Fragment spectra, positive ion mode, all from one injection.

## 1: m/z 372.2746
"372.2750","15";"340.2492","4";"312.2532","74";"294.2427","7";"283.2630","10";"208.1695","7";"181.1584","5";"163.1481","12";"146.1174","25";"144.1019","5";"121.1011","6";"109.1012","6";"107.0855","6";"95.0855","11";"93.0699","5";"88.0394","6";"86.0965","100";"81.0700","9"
Assigned ions: 312.2532 C18H34NO3+, 86.0965 C5H12N+. Composition C20H38NO5+; not identified further. Class: Carboxylic acids and derivatives. Estimated probability 1.00. Elutes at 10.6 min.

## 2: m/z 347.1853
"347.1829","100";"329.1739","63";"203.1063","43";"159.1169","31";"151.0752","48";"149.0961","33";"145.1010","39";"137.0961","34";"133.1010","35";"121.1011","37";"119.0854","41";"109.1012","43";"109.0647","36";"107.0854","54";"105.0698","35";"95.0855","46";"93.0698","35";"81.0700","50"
Not annotated. Elutes at 9.3 min.

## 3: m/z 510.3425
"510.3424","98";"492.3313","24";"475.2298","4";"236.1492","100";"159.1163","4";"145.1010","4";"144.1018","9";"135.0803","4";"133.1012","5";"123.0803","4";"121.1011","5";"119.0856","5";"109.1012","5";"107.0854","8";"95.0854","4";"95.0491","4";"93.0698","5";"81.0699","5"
Likely formula C28H47NO7 ([M+H]+, ion C28H48NO7+). Estimated probability 0.85. Elutes at 9.2 min.

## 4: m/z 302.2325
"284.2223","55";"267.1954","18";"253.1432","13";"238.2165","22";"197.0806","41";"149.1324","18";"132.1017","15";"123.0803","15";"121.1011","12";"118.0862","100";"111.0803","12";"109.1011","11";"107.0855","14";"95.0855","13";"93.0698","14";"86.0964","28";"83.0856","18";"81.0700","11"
Likely formula C16H31NO4 ([M+H]+, ion C16H32NO4+). Estimated probability 0.94. Elutes at 9.3 min.
Chance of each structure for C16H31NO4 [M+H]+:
3-hydroxyundecanoyl 2-aminopentanoic acid, CCCCCCCCC(O)CC(=O)NC(CCC)C(=O)O, p=0.18
CCCCCCCCC(O)CC(=O)NC(C(=O)O)C(C)C (in silico), p=0.09
not listed, p=0.73

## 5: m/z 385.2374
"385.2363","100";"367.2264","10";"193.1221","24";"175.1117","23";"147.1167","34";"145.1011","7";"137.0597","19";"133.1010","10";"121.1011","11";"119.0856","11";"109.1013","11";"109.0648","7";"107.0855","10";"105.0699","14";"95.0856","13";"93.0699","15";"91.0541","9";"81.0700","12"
Fragments: 193.1221 C12H17O2+, 147.1167 C11H15+. Composition C24H33O4+; not identified further. Estimated probability 1.00. Elutes at 10.5 min.

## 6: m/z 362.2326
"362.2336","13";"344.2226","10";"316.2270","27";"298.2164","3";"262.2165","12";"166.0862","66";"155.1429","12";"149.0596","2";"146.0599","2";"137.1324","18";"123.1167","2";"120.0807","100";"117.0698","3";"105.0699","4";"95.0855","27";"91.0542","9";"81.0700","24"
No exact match. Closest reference: FA 16:1;O amide of phenylalanine ([M+H]+ 418.2952), shifted by -56.0626 (-C4H8). That gives C21H31NO4 ([M+H]+). Probably C4H8 fewer (shorter chain); the site is not known. The link is tentative. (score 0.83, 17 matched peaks). Elutes at 10.0 min.

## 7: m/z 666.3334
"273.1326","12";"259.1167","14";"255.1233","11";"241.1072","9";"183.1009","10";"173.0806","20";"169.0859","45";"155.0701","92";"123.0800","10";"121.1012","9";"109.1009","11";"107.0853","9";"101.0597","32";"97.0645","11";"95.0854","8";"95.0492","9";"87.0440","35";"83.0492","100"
Likely formula C30H48O15 ([M+NH4]+, ion C30H52NO15+). Estimated probability 0.95. Elutes at 9.6 min.

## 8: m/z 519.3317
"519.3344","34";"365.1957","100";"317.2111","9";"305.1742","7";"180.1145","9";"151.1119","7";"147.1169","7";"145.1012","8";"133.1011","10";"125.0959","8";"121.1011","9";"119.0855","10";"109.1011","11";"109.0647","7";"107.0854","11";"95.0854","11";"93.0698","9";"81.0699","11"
Fragment formulas: 365.1957 C20H29O6+, 109.1011 C8H13+, 107.0854 C8H11+, 95.0854 C7H11+. Composition C30H47O7+; not identified further. Estimated probability 1.00. Elutes at 10.7 min.

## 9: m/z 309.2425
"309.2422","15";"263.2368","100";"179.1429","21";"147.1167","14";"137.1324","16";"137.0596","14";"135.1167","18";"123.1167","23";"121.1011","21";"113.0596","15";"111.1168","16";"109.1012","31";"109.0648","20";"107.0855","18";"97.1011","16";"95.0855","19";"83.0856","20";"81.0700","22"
Composition C19H33O3+; not identified further. Estimated probability 1.00. Elutes at 9.7 min.

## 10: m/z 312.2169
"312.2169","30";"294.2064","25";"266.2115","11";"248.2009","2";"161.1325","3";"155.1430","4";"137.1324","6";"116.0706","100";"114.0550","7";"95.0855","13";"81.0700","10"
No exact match. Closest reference: 3-hydroxydecanoyl proline, CCCCCCCC(O)CC(=O)N1CCCC1C(=O)O ([M+H]+ 286.2013), shifted by +26.0157 (+C2H2). That gives C17H29NO4 ([M+H]+). Likely change: C2H2 more (two carbons and a double bond). The scaffold is a hypothesis. Elutes at 9.1 min.

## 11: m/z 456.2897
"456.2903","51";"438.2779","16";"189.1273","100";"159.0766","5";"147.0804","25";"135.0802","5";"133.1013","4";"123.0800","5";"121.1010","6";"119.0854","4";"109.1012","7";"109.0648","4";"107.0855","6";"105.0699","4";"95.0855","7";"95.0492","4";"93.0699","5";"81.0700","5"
Peaks explained: 189.1273 C13H17O+, 147.0804 C10H11O+. Composition C31H38NO2+; not identified further. Estimated probability 0.99. Elutes at 9.5 min.

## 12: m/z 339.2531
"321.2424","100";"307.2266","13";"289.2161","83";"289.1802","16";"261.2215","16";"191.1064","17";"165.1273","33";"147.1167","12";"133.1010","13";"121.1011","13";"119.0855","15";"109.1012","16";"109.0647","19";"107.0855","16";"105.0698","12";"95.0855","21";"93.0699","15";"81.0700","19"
Composition C20H35O4+; not identified further. Estimated probability 1.00. Elutes at 10.1 min.

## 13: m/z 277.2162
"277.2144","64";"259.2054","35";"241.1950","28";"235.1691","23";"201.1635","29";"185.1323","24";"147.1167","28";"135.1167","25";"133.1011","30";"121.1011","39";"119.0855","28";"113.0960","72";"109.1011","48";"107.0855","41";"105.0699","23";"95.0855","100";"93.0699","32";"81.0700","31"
C18H30O3, [M+H-H2O]+: FA 18:3;O or an isomer (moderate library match). Elutes at 10.5 min.

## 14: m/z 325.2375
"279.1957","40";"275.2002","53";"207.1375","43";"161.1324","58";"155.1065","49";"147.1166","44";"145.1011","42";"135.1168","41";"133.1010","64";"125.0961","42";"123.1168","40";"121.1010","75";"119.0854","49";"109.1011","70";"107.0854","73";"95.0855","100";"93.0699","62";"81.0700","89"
Main product ions: 107.0854 C8H11+, 95.0855 C7H11+, 81.0700 C6H9+. Composition C19H33O4+; not identified further. Estimated probability 1.00. Elutes at 9.8 min.

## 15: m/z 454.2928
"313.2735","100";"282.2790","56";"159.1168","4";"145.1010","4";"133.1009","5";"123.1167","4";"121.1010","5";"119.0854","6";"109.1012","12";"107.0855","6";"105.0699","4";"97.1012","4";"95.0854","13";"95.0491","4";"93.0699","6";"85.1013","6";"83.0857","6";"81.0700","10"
lysophosphatidylethanolamine; LPE 16:0; C21H44NO7P; [M+H]+. Elutes at 10.1 min.

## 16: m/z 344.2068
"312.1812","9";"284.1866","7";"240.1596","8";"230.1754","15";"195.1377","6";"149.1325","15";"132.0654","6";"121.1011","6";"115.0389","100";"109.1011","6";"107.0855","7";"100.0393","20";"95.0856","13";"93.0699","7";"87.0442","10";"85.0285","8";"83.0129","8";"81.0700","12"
Composition C17H30NO6+; not identified further. Estimated probability 0.91. Elutes at 9.1 min.

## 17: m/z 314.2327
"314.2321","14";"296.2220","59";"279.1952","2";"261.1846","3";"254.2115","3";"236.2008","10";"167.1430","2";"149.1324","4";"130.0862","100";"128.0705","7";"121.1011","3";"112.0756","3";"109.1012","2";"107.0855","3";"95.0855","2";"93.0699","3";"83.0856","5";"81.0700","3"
Main product ions: 296.2220 C17H30NO3+, 236.2008 C15H26NO+, 130.0862 C6H12NO2+. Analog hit: 3-hydroxyundecanoyl proline | CCCCCCCCC(O)CC(=O)N1CCCC1C(=O)O | [M+H]+ | delta +14.0157 | +CH2. That gives C17H31NO4 ([M+H]+). The formula is firmer than the structure. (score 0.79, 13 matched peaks). Elutes at 9.8 min.

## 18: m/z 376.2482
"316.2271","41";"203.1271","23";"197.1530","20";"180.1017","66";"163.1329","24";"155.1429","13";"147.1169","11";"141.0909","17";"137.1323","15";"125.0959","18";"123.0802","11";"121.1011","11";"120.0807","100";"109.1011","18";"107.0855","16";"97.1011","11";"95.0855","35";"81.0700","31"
Fragment formulas: 180.1017 C10H14NO2+, 120.0807 C8H10N+. Composition C22H34NO4+; not identified further. Estimated probability 0.99. Elutes at 10.6 min.

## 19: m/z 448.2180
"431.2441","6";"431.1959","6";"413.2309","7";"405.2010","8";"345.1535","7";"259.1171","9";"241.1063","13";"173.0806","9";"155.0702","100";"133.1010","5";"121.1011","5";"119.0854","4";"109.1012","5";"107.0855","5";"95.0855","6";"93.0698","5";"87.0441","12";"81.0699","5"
Fragments: 345.1535 C16H25O8+, 259.1171 C12H19O6+, 241.1063 C12H17O5+, 173.0806 C8H13O4+, 155.0702 C8H11O3+, 87.0441 C4H7O2+. Likely formula C20H30O10 ([M+NH4]+, ion C20H34NO10+). Estimated probability 0.97. Elutes at 9.7 min.
Chance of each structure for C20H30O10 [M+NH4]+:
CC1CC(=O)OC(C)CC(=O)OC(C)CC(=O)OC(C)CC(=O)OC(C)CC(=O)O1, p=0.44
not listed, p=0.56

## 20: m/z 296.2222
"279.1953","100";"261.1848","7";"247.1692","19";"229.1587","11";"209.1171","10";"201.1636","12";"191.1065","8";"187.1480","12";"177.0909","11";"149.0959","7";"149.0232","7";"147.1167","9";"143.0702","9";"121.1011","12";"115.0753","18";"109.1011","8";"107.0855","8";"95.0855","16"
Composition C17H30NO3+; not identified further. Estimated probability 1.00. Elutes at 10.6 min.

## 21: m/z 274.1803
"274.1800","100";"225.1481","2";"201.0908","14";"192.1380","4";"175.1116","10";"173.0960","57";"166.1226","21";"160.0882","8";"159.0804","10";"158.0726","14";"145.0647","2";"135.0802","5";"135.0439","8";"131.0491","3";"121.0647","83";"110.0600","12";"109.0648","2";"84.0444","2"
Assigned ions: 201.0908 C13H13O2+, 173.0960 C12H13O+, 166.1226 C10H16NO+, 121.0647 C8H9O+. Likely formula C17H23NO2 ([M+H]+, ion C17H24NO2+). Class: Phenol ethers. Estimated probability 0.95. Elutes at 9.5 min.
Chance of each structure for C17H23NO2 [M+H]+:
6-(4-methoxyphenyl)-N-(2-methylpropyl)hexa-2,4-dienamide, COc1ccc(CC=CC=CC(=O)NCC(C)C)cc1, p=0.43
not listed, p=0.57

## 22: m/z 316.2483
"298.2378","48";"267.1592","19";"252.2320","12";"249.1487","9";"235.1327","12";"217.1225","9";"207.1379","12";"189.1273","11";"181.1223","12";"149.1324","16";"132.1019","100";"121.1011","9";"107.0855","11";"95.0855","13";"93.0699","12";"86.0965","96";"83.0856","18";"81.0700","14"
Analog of 3-hydroxydecanoyl leucine (CCCCCCCC(O)CC(=O)NC(CC(C)C)C(=O)O); mass difference +14.0157, +CH2. Ion C17H34NO4+, neutral C17H33NO4. The formula is firmer than the structure. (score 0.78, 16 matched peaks). Elutes at 9.5 min.

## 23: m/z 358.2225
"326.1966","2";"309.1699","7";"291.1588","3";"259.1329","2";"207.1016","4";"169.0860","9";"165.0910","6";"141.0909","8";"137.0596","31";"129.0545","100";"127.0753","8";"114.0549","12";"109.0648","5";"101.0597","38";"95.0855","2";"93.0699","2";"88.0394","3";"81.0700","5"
Composition C18H32NO6+; not identified further. Estimated probability 0.95. Elutes at 9.7 min.

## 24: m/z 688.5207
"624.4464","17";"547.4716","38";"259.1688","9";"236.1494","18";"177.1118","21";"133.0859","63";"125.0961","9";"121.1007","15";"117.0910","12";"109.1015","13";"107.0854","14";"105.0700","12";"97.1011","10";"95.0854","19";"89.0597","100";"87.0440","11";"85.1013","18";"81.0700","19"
Likely formula C34H70O12 ([M+NH4]+, ion C34H74NO12+). Estimated probability 0.92. Elutes at 10.8 min.
Chance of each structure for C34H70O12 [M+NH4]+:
CCCCCCCCCCCCOCCOCCOCCOCCOCCOCCOCCOCCOCCOCCOCCO, p=0.50
not listed, p=0.50

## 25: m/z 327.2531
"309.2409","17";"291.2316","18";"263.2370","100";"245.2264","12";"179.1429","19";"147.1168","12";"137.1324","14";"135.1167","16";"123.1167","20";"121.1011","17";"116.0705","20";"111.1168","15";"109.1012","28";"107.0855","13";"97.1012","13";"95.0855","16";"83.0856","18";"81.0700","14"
Composition C19H35O4+; not identified further. This ion alone may not settle the call. Estimated probability 0.96. Elutes at 9.7 min.

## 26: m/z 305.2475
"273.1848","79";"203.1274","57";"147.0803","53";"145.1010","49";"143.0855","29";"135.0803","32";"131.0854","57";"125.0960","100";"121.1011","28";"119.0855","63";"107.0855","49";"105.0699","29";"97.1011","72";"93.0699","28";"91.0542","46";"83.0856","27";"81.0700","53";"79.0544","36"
Peaks explained: 125.0960 C8H13O+, 119.0855 C9H11+, 97.1011 C7H13+. Composition C20H33O2+; not identified further. Estimated probability 1.00. Elutes at 10.7 min.

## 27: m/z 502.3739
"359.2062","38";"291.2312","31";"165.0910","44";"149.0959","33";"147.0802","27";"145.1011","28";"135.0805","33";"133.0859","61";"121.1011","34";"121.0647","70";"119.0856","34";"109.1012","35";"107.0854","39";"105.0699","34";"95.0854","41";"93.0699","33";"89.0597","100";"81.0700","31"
Composition C27H52NO7+; not identified further. Estimated probability 1.00. Elutes at 10.7 min.

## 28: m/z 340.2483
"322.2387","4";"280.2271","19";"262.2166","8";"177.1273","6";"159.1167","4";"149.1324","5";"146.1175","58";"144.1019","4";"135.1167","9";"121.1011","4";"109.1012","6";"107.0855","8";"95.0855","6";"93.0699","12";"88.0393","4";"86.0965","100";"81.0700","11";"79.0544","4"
Likely formula C19H33NO4 ([M+H]+, ion C19H34NO4+). Estimated probability 0.83. Elutes at 10.0 min.

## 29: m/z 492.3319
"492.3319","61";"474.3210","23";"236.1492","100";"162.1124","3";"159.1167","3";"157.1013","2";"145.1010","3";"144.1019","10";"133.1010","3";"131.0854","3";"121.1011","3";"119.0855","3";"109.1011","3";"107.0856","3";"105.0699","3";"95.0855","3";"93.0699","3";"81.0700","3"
Fragments are those of a lyso-DGTS or lyso-DGTA betaine lipid. Mass fits LDGTS 18:5, C28H45NO6, as [M+H]+. Elutes at 9.8 min.

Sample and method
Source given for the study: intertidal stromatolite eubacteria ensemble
MS platform: Q Exactive
Material: pool water (dissolved organic matter)
Setting: stromatolite barrage pool
Method: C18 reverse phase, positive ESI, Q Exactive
Site: S2
Extract: methanol (100%)
Dataset: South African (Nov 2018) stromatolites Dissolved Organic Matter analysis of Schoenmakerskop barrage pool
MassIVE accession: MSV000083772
